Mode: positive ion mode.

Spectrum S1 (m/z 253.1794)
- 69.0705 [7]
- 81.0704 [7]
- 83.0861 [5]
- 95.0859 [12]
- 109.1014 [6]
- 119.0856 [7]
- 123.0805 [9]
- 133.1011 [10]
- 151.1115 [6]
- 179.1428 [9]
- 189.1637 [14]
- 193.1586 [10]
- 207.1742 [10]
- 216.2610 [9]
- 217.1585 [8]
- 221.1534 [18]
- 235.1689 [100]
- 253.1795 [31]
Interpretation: Composition C15H25O3+; not identified further. It comes off at 577 s.
Peak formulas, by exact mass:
  69.0705 = C5H9+
  81.0704 = C6H9+
  83.0861 = C6H11+
  95.0859 = C7H11+
  109.1014 = C8H13+
  119.0856 = C9H11+
  123.0805 = C8H11O+
  133.1011 = C10H13+
  151.1115 = C10H15O+
  179.1428 = C12H19O+
  189.1637 = C14H21+
  193.1586 = C13H21O+
  207.1742 = C14H23O+
  217.1585 = C15H21O+
  221.1534 = C14H21O2+
  235.1689 = C15H23O2+
  253.1795 = C15H25O3+ (precursor)

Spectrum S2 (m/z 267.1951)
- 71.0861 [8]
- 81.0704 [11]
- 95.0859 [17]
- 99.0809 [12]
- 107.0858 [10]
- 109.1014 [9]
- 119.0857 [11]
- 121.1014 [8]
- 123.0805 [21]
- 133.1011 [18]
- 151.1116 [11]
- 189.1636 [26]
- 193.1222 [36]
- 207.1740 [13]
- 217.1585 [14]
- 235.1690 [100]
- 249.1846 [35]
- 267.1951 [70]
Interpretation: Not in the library, but it fragments like Methyl jasmonate (CCC=CCC1C(=O)CCC1CC(=O)OC) offset by +42.0470 = +C3H6. 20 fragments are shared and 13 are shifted. Likely C16H26O3, observed as [M+H]+. The scaffold is a hypothesis. It comes off at 578 s.
Peak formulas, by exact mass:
  81.0704 = C6H9+
  95.0859 = C7H11+
  99.0809 = C6H11O+
  107.0858 = C8H11+
  109.1014 = C8H13+
  119.0857 = C9H11+
  121.1014 = C9H13+
  123.0805 = C8H11O+
  133.1011 = C10H13+
  151.1116 = C10H15O+
  189.1636 = C14H21+
  193.1222 = C12H17O2+
  207.1740 = C14H23O+
  217.1585 = C15H21O+
  235.1690 = C15H23O2+
  249.1846 = C16H25O2+
  267.1951 = C16H27O3+ (precursor)

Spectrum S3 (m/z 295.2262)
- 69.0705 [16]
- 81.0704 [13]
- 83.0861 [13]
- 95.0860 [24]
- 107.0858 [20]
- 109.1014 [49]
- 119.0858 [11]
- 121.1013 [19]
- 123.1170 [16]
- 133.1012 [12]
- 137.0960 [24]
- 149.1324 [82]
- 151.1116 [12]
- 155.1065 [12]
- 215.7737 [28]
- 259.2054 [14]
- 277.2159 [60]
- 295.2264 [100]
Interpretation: Composition C18H31O3+; not identified further. It comes off at 578 s.
Peak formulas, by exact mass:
  69.0705 = C5H9+
  81.0704 = C6H9+
  83.0861 = C6H11+
  95.0860 = C7H11+
  107.0858 = C8H11+
  109.1014 = C8H13+
  119.0858 = C9H11+
  121.1013 = C9H13+
  123.1170 = C9H15+
  133.1012 = C10H13+
  137.0960 = C9H13O+
  149.1324 = C11H17+
  151.1116 = C10H15O+
  155.1065 = C9H15O2+
  259.2054 = C18H27O+
  277.2159 = C18H29O2+
  295.2264 = C18H31O3+ (precursor)

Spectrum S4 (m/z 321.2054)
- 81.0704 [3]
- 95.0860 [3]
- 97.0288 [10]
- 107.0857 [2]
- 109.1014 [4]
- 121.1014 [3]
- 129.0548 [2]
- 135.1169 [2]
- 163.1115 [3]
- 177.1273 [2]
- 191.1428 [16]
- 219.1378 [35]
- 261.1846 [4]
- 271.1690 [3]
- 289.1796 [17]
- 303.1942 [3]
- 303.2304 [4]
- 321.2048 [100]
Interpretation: Composition C19H29O4+; not identified further. It comes off at 579 s.
Peak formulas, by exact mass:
  81.0704 = C6H9+
  95.0860 = C7H11+
  97.0288 = C5H5O2+
  107.0857 = C8H11+
  109.1014 = C8H13+
  121.1014 = C9H13+
  129.0548 = C6H9O3+
  135.1169 = C10H15+
  163.1115 = C11H15O+
  177.1273 = C12H17O+
  191.1428 = C13H19O+
  219.1378 = C14H19O2+
  261.1846 = C17H25O2+
  271.1690 = C18H23O2+
  289.1796 = C18H25O3+
  321.2048 = C19H29O4+ (precursor)

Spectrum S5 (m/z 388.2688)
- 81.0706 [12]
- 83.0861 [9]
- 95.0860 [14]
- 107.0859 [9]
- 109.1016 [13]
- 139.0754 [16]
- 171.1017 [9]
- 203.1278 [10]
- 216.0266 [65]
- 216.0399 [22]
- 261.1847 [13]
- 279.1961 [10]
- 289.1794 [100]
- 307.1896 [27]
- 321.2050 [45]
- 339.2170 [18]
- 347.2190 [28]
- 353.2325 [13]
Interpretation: Ion C20H38NO6+, likely [M+NH4]+ of C20H34O6; structure open. It comes off at 579 s.
Peak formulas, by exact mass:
  81.0706 = C6H9+
  83.0861 = C6H11+
  95.0860 = C7H11+
  107.0859 = C8H11+
  109.1016 = C8H13+
  139.0754 = C8H11O2+
  171.1017 = C9H15O3+
  203.1278 = C10H19O4+
  261.1847 = C17H25O2+
  279.1961 = C17H27O3+
  289.1794 = C18H25O3+
  339.2170 = C19H31O5+
  353.2325 = C20H33O5+

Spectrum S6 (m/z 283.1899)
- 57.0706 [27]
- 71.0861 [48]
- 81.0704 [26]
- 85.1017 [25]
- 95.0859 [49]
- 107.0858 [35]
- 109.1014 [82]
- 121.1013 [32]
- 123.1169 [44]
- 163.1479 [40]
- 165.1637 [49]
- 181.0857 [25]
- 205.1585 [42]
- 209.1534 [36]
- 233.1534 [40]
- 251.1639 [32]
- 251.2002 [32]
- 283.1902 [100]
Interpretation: Composition C16H27O4+; not identified further. It comes off at 580 s.
Peak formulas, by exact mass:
  57.0706 = C4H9+
  71.0861 = C5H11+
  81.0704 = C6H9+
  85.1017 = C6H13+
  95.0859 = C7H11+
  107.0858 = C8H11+
  109.1014 = C8H13+
  121.1013 = C9H13+
  123.1169 = C9H15+
  163.1479 = C12H19+
  165.1637 = C12H21+
  181.0857 = C10H13O3+
  205.1585 = C14H21O+
  209.1534 = C13H21O2+
  233.1534 = C15H21O2+
  251.1639 = C15H23O3+
  283.1902 = C16H27O4+ (precursor)

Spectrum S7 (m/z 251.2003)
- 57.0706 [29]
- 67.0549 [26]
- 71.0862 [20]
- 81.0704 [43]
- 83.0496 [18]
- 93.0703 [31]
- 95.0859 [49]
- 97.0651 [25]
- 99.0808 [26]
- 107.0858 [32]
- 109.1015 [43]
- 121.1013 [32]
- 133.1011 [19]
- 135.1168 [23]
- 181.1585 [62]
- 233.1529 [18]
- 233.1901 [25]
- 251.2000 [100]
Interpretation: Composition C16H27O2+; not identified further. It comes off at 581 s.
Peak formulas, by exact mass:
  57.0706 = C4H9+
  67.0549 = C5H7+
  71.0862 = C5H11+
  81.0704 = C6H9+
  83.0496 = C5H7O+
  93.0703 = C7H9+
  95.0859 = C7H11+
  97.0651 = C6H9O+
  99.0808 = C6H11O+
  107.0858 = C8H11+
  109.1015 = C8H13+
  121.1013 = C9H13+
  133.1011 = C10H13+
  135.1168 = C10H15+
  181.1585 = C12H21O+
  233.1901 = C16H25O+
  251.2000 = C16H27O2+ (precursor)

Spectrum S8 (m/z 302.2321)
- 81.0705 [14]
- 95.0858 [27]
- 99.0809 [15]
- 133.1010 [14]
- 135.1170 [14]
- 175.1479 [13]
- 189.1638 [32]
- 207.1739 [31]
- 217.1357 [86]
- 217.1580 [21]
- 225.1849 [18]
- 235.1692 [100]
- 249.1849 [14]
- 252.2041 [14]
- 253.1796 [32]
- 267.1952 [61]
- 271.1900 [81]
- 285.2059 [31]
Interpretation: Ion C16H32NO4+, likely [M+NH4]+ of C16H28O4; structure open. It comes off at 581 s.
Peak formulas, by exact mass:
  81.0705 = C6H9+
  95.0858 = C7H11+
  99.0809 = C6H11O+
  133.1010 = C10H13+
  135.1170 = C10H15+
  175.1479 = C13H19+
  189.1638 = C14H21+
  207.1739 = C14H23O+
  217.1580 = C15H21O+
  225.1849 = C14H25O2+
  235.1692 = C15H23O2+
  249.1849 = C16H25O2+
  253.1796 = C15H25O3+
  267.1952 = C16H27O3+
  271.1900 = C15H27O4+
  285.2059 = C16H29O4+

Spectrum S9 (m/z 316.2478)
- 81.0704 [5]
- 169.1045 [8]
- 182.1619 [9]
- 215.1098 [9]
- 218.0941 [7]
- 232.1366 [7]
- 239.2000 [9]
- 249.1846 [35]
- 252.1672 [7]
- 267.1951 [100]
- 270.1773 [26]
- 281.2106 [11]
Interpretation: Ion C17H34NO4+, likely [M+NH4]+ of C17H30O4; structure open. It comes off at 582 s.
Peak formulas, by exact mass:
  81.0704 = C6H9+
  239.2000 = C15H27O2+
  249.1846 = C16H25O2+
  267.1951 = C16H27O3+
  281.2106 = C17H29O3+

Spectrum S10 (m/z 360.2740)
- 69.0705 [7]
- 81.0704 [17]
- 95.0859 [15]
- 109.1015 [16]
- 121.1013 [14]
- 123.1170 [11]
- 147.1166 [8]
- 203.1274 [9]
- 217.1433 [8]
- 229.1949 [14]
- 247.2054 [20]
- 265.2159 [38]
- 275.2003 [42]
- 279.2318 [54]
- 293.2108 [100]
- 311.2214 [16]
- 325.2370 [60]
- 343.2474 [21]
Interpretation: Composition C19H38NO5+; not identified further. It comes off at 583 s.
Peak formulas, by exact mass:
  69.0705 = C5H9+
  81.0704 = C6H9+
  95.0859 = C7H11+
  109.1015 = C8H13+
  121.1013 = C9H13+
  123.1170 = C9H15+
  147.1166 = C11H15+
  203.1274 = C10H19O4+
  217.1433 = C11H21O4+
  229.1949 = C17H25+
  247.2054 = C17H27O+
  265.2159 = C17H29O2+
  275.2003 = C18H27O2+
  279.2318 = C18H31O2+
  293.2108 = C18H29O3+
  311.2214 = C18H31O4+
  325.2370 = C19H33O4+
  343.2474 = C19H35O5+

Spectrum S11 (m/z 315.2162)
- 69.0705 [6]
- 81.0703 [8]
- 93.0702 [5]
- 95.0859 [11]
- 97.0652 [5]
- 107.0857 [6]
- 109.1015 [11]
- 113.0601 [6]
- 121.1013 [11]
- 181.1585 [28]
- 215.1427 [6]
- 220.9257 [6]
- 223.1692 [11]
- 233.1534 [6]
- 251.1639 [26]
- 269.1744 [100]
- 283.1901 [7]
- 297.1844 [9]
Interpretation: Ion C17H31O5+, likely [M+H]+ of C17H30O5; structure open. It comes off at 583 s.
Peak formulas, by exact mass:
  69.0705 = C5H9+
  81.0703 = C6H9+
  93.0702 = C7H9+
  95.0859 = C7H11+
  97.0652 = C6H9O+
  107.0857 = C8H11+
  109.1015 = C8H13+
  113.0601 = C6H9O2+
  121.1013 = C9H13+
  181.1585 = C12H21O+
  215.1427 = C15H19O+
  223.1692 = C14H23O2+
  233.1534 = C15H21O2+
  251.1639 = C15H23O3+
  269.1744 = C15H25O4+
  283.1901 = C16H27O4+

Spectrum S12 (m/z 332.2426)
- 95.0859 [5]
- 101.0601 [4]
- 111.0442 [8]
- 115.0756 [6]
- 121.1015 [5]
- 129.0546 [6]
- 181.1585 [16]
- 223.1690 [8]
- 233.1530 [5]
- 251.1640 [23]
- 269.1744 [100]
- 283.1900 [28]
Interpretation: Composition C17H34NO5+; not identified further. It comes off at 584 s.
Peak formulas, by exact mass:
  95.0859 = C7H11+
  101.0601 = C5H9O2+
  111.0442 = C6H7O2+
  115.0756 = C6H11O2+
  121.1015 = C9H13+
  129.0546 = C6H9O3+
  181.1585 = C12H21O+
  223.1690 = C14H23O2+
  233.1530 = C15H21O2+
  251.1640 = C15H23O3+
  269.1744 = C15H25O4+
  283.1900 = C16H27O4+

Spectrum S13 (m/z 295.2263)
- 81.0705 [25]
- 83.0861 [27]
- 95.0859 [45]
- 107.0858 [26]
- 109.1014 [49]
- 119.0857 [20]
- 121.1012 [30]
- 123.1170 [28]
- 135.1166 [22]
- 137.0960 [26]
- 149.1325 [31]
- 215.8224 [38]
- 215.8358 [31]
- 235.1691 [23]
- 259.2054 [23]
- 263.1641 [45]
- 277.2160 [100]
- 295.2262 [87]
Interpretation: Composition C18H31O3+; not identified further. It comes off at 584 s.
Peak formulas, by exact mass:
  81.0705 = C6H9+
  83.0861 = C6H11+
  95.0859 = C7H11+
  107.0858 = C8H11+
  109.1014 = C8H13+
  119.0857 = C9H11+
  121.1012 = C9H13+
  123.1170 = C9H15+
  135.1166 = C10H15+
  137.0960 = C9H13O+
  149.1325 = C11H17+
  235.1691 = C15H23O2+
  259.2054 = C18H27O+
  277.2160 = C18H29O2+
  295.2262 = C18H31O3+ (precursor)

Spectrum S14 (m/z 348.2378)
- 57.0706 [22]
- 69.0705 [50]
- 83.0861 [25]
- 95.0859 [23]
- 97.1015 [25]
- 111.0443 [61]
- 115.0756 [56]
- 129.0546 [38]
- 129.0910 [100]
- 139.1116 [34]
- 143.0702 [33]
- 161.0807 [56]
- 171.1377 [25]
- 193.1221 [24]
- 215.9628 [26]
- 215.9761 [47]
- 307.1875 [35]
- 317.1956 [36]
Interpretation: Ion C17H34NO6+, likely [M+NH4]+ of C17H30O6; structure open. It comes off at 586 s.
Peak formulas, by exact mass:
  57.0706 = C4H9+
  69.0705 = C5H9+
  83.0861 = C6H11+
  95.0859 = C7H11+
  97.1015 = C7H13+
  111.0443 = C6H7O2+
  115.0756 = C6H11O2+
  129.0546 = C6H9O3+
  129.0910 = C7H13O2+
  139.1116 = C9H15O+
  143.0702 = C7H11O3+
  161.0807 = C7H13O4+
  171.1377 = C10H19O2+
  317.1956 = C16H29O6+

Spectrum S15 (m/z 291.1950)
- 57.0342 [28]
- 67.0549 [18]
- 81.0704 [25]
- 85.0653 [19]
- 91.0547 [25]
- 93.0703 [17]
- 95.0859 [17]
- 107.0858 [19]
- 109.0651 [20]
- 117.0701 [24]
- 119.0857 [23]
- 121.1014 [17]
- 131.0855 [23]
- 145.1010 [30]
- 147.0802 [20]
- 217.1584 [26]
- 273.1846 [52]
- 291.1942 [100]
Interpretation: Composition C18H27O3+; not identified further. It comes off at 586 s.
Peak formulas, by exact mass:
  57.0342 = C3H5O+
  67.0549 = C5H7+
  81.0704 = C6H9+
  85.0653 = C5H9O+
  91.0547 = C7H7+
  93.0703 = C7H9+
  95.0859 = C7H11+
  107.0858 = C8H11+
  109.0651 = C7H9O+
  117.0701 = C9H9+
  119.0857 = C9H11+
  121.1014 = C9H13+
  131.0855 = C10H11+
  145.1010 = C11H13+
  147.0802 = C10H11O+
  217.1584 = C15H21O+
  273.1846 = C18H25O2+
  291.1942 = C18H27O3+ (precursor)

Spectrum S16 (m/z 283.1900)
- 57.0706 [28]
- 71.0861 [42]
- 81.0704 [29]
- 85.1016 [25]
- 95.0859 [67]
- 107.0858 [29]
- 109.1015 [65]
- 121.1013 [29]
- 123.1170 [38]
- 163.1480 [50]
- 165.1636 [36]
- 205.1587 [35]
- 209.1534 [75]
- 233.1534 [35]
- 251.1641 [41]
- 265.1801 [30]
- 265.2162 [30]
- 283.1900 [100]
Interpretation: Composition C16H27O4+; not identified further. May be an in-source fragment. It comes off at 587 s.
Peak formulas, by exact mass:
  57.0706 = C4H9+
  71.0861 = C5H11+
  81.0704 = C6H9+
  85.1016 = C6H13+
  95.0859 = C7H11+
  107.0858 = C8H11+
  109.1015 = C8H13+
  121.1013 = C9H13+
  123.1170 = C9H15+
  163.1480 = C12H19+
  165.1636 = C12H21+
  205.1587 = C14H21O+
  209.1534 = C13H21O2+
  233.1534 = C15H21O2+
  251.1641 = C15H23O3+
  265.1801 = C16H25O3+
  283.1900 = C16H27O4+ (precursor)

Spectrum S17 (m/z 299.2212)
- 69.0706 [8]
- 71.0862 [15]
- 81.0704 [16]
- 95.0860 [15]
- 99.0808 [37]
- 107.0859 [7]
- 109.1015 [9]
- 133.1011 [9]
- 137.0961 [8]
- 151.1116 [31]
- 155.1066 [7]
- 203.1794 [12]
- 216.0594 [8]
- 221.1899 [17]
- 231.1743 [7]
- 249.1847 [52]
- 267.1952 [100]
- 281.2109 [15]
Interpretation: Composition C17H31O4+; not identified further. It comes off at 587 s.
Peak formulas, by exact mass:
  69.0706 = C5H9+
  71.0862 = C5H11+
  81.0704 = C6H9+
  95.0860 = C7H11+
  99.0808 = C6H11O+
  107.0859 = C8H11+
  109.1015 = C8H13+
  133.1011 = C10H13+
  137.0961 = C9H13O+
  151.1116 = C10H15O+
  155.1066 = C9H15O2+
  203.1794 = C15H23+
  221.1899 = C15H25O+
  231.1743 = C16H23O+
  249.1847 = C16H25O2+
  267.1952 = C16H27O3+
  281.2109 = C17H29O3+

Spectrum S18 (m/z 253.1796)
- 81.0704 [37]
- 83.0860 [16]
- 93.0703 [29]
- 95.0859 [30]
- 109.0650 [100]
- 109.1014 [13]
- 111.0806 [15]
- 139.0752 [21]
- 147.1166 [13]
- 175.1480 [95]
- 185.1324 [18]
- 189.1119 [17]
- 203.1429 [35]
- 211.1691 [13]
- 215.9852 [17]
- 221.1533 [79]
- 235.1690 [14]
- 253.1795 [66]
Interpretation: Composition C15H25O3+; not identified further. It comes off at 587 s.
Peak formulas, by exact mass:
  81.0704 = C6H9+
  83.0860 = C6H11+
  93.0703 = C7H9+
  95.0859 = C7H11+
  109.0650 = C7H9O+
  109.1014 = C8H13+
  111.0806 = C7H11O+
  139.0752 = C8H11O2+
  147.1166 = C11H15+
  175.1480 = C13H19+
  185.1324 = C14H17+
  203.1429 = C14H19O+
  211.1691 = C13H23O2+
  221.1533 = C14H21O2+
  235.1690 = C15H23O2+
  253.1795 = C15H25O3+ (precursor)

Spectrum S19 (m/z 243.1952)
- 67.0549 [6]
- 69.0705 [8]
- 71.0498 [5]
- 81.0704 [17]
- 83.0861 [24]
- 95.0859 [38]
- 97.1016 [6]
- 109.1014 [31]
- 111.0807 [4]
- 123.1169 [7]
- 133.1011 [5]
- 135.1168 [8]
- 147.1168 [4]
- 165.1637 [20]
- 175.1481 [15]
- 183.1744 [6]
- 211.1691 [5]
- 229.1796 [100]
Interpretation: Ion C14H27O3+, likely [M+H]+ of C14H26O3; structure open. It comes off at 588 s.
Ranked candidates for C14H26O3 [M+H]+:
  methyl 11-oxotridecanoate, CCC(=O)CCCCCCCCCC(=O)OC (0.14)
  other (0.86)
Peak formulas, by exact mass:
  67.0549 = C5H7+
  69.0705 = C5H9+
  71.0498 = C4H7O+
  81.0704 = C6H9+
  83.0861 = C6H11+
  95.0859 = C7H11+
  97.1016 = C7H13+
  109.1014 = C8H13+
  111.0807 = C7H11O+
  123.1169 = C9H15+
  133.1011 = C10H13+
  147.1168 = C11H15+
  165.1637 = C12H21+
  175.1481 = C13H19+
  183.1744 = C12H23O+
  211.1691 = C13H23O2+
  229.1796 = C13H25O3+

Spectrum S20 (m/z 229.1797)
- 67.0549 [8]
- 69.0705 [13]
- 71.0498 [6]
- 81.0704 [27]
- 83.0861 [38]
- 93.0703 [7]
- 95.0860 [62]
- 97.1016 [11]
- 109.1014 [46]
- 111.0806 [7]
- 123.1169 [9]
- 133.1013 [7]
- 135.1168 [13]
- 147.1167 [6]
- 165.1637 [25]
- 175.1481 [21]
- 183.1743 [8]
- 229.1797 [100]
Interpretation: Composition C13H25O3+; not identified further. It comes off at 589 s.
Peak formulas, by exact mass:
  67.0549 = C5H7+
  69.0705 = C5H9+
  71.0498 = C4H7O+
  81.0704 = C6H9+
  83.0861 = C6H11+
  93.0703 = C7H9+
  95.0860 = C7H11+
  97.1016 = C7H13+
  109.1014 = C8H13+
  111.0806 = C7H11O+
  123.1169 = C9H15+
  133.1013 = C10H13+
  135.1168 = C10H15+
  147.1167 = C11H15+
  165.1637 = C12H21+
  175.1481 = C13H19+
  183.1743 = C12H23O+
  229.1797 = C13H25O3+ (precursor)

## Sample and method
Source given for the study: environmental samples
Method: laboratory 8
Material: algae extract 45% in marine DOM
Extract: PPL solid-phase extraction
Data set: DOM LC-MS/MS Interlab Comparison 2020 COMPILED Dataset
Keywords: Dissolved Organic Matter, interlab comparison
